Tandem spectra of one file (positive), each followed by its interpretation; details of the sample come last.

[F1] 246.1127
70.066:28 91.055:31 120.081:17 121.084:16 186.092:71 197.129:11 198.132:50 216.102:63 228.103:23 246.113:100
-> Ion formula C14H16NO3+; adduct and structure open. Eluted at 334 s.
Fragment ions: 246.113 C14H16NO3+ precursor | 228.103 C14H14NO2+ loss of H2O | 216.102 C13H14NO2+ loss of CH2O | 186.092 C12H12NO+ loss of C2H4O2 | 120.081 C8H10N+ | 91.055 C7H7+ | 70.066 C4H8N+

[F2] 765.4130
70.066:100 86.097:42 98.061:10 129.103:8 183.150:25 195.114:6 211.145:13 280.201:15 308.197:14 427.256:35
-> C35H57N8O11+; most likely C35H56N8O11 as [M+H]+. No structure assigned. Eluted at 339 s.
Fragment ions: 308.197 C16H26N3O3+ | 211.145 C11H19N2O2+ | 195.114 C10H15N2O2+ | 183.150 C10H19N2O+ | 129.103 C6H13N2O+ | 98.061 C5H8NO+ | 86.097 C5H12N+ | 70.066 C4H8N+

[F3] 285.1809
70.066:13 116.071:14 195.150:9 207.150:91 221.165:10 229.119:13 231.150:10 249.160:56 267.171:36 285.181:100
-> C14H25N2O4+; most likely C14H24N2O4 as [M+H]+. No structure assigned. Likely class: Diazines. Eluted at 346 s.
Fragment ions: 285.181 C14H25N2O4+ precursor | 267.171 C14H23N2O3+ loss of H2O | 249.160 C14H21N2O2+ loss of 2 H2O | 231.150 C14H19N2O+ loss of 3 H2O | 229.119 C10H17N2O4+ loss of C4H8 | 221.165 C13H21N2O+ loss of CH2O2 + H2O | 207.150 C12H19N2O+ loss of C2H6O3 | 195.150 C11H19N2O+ loss of C3H6O3 | 116.071 C5H10NO2+ | 70.066 C4H8N+

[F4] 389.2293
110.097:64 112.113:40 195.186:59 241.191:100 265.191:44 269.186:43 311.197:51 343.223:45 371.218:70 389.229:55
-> C18H33N2O7+; most likely C18H32N2O7 as [M+H]+. No structure assigned. Eluted at 356 s.
Fragment ions: 389.229 C18H33N2O7+ precursor | 371.218 C18H31N2O6+ loss of H2O | 343.223 C17H31N2O5+ loss of CH2O2 | 311.197 C16H27N2O4+ loss of C2H6O3 | 269.186 C14H25N2O3+ | 265.191 C15H25N2O2+ | 241.191 C13H25N2O2+ | 195.186 C12H23N2+ | 112.113 C7H14N+ | 110.097 C7H12N+

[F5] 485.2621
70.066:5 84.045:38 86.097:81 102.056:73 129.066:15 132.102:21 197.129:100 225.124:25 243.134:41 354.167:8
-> C22H37N4O8+; most likely C22H36N4O8 as [M+H]+. No structure assigned. Likely class: Polypeptides. Eluted at 368 s.
Fragment ions: 354.167 C16H24N3O6+ | 243.134 C11H19N2O4+ | 225.124 C11H17N2O3+ | 197.129 C10H17N2O2+ | 132.102 C6H14NO2+ | 129.066 C5H9N2O2+ | 102.056 C4H8NO2+ | 86.097 C5H12N+ | 84.045 C4H6NO+ | 70.066 C4H8N+

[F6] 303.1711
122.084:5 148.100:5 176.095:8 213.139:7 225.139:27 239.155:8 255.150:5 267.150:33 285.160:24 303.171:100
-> C17H23N2O3+; most likely C17H22N2O3 as [M+H]+. No structure assigned. Eluted at 382 s.
Fragment ions: 303.171 C17H23N2O3+ precursor | 285.160 C17H21N2O2+ loss of H2O | 267.150 C17H19N2O+ loss of 2 H2O | 255.150 C16H19N2O+ loss of CH4O2 | 239.155 C16H19N2+ loss of CH2O2 + H2O | 225.139 C15H17N2+ loss of C2H6O3 | 213.139 C14H17N2+ loss of C3H6O3 | 176.095 C10H12N2O+• | 148.100 C9H12N2+• | 122.084 C7H10N2+•

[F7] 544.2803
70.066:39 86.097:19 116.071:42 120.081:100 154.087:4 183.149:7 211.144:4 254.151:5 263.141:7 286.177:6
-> Ion formula C27H38N5O7+; adduct and structure open. Likely class: Polypeptides. Eluted at 389 s.
Fragment ions: 286.177 C13H24N3O4+ | 254.151 C12H20N3O3+ | 211.144 C11H19N2O2+ | 183.149 C10H19N2O+ | 154.087 C8H12NO2+ | 120.081 C8H10N+ | 116.071 C5H10NO2+ | 86.097 C5H12N+ | 70.066 C4H8N+

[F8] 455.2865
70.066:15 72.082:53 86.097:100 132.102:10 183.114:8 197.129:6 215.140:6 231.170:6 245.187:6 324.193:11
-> Ion formula C22H39N4O6+; adduct and structure open. Eluted at 390 s.
Fragment ions: 324.193 C16H26N3O4+ | 245.187 C12H25N2O3+ | 231.170 C11H23N2O3+ | 215.140 C10H19N2O3+ | 197.129 C10H17N2O2+ | 183.114 C9H15N2O2+ | 132.102 C6H14NO2+ | 86.097 C5H12N+ | 72.082 C4H10N+ | 70.066 C4H8N+

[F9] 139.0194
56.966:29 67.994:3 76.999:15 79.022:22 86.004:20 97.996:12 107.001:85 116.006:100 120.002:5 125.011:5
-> Unassigned. Eluted at 425 s.

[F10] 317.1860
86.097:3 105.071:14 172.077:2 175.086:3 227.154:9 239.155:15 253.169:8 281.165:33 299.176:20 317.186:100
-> Ion C18H25N2O3+; neutral C18H24N2O3, RDBE 8; structure open. Eluted at 426 s.
Fragment ions: 317.186 C18H25N2O3+ precursor | 299.176 C18H23N2O2+ loss of H2O | 281.165 C18H21N2O+ loss of 2 H2O | 239.155 C16H19N2+ loss of C2H6O3 | 227.154 C15H19N2+ loss of C3H6O3 | 172.077 C11H10NO+ | 105.071 C8H9+ | 86.097 C5H12N+

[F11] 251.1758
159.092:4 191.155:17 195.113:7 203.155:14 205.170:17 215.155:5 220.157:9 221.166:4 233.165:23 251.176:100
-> C14H23N2O2+; most likely C14H22N2O2 as [M+H]+. No structure assigned. Eluted at 439 s.
Fragment ions: 251.176 C14H23N2O2+ precursor | 233.165 C14H21N2O+ loss of H2O | 221.166 C13H21N2O+ loss of CH2O | 220.157 C13H20N2O+• | 215.155 C14H19N2+ loss of 2 H2O | 205.170 C13H21N2+ loss of CH2O2 | 203.155 C13H19N2+ loss of CH4O2 | 195.113 C10H15N2O2+ loss of C4H8 | 191.155 C12H19N2+ loss of C2H4O2

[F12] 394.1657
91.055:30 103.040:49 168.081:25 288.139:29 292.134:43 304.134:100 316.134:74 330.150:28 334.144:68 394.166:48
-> C23H24NO5+; most likely C23H23NO5 as [M+H]+. No structure assigned. Eluted at 449 s.
Fragment ions: 394.166 C23H24NO5+ precursor | 334.144 C21H20NO3+ loss of C2H4O2 | 330.150 C22H20NO2+ loss of CH2O2 + H2O | 316.134 C21H18NO2+ loss of C2H6O3 | 304.134 C20H18NO2+ loss of C3H6O3 | 292.134 C19H18NO2+ | 288.139 C20H18NO+ | 168.081 C12H10N+ | 103.040 C4H7O3+ | 91.055 C7H7+

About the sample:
Organism or sample type: Bacteroides vulgatus
Instrument: Q Exactive
Method: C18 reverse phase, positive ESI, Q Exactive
Treatment: no chemical mixture (control)
Strain: ATCC 8482
Extract: methanol-water 1:1
Time: 24 h
Title: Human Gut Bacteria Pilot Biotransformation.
Keywords: biotransformation, hamburger
Repository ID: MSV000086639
